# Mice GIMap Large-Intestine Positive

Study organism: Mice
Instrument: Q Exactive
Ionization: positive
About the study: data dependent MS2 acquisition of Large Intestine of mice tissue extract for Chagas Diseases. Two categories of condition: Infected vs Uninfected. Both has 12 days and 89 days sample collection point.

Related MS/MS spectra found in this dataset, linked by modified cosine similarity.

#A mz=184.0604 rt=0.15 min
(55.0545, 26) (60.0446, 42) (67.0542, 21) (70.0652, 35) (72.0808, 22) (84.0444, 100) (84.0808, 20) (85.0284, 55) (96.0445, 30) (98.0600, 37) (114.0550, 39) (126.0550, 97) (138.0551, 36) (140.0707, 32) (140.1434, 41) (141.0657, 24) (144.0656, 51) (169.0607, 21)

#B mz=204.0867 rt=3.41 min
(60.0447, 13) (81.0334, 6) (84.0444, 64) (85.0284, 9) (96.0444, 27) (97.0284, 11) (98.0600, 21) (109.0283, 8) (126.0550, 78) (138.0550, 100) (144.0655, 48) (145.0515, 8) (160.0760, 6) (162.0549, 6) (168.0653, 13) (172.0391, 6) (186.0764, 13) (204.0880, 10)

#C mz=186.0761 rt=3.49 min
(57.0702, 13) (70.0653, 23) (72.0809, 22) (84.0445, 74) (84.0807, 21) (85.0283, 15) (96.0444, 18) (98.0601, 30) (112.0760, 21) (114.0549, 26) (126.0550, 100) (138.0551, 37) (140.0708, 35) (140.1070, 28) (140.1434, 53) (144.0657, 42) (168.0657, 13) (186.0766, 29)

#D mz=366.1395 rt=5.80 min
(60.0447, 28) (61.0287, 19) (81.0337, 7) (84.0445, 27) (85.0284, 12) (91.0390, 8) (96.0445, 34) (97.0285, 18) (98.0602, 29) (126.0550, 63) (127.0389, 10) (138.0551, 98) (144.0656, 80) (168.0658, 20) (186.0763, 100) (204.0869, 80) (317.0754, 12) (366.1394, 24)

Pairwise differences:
D = B +C6H10O5 (162.0528)
B = C +H2O (18.0106)
C = A +H2 (2.0157)

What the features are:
B: Level 2: N-acetylglucosamine | C8H15NO6 | [M+H-H2O]+ | CC(O)=NC1C(O)OC(CO)C(O)C1O Ambiguous: N-Acetyl-D-Mannosamine (CC(=O)NC(C=O)C(O)C(O)C(O)CO) fits too.
D: Ion formula C14H24NO10+; adduct and structure open.
C: Ion formula C8H12NO4+; adduct and structure open.
A: Fragment formulas: 126.0550 C6H8NO2+, 85.0284 C4H5O2+, 84.0444 C4H6NO+. Ion formula C8H10NO4+; adduct and structure open. (p = 1.00)
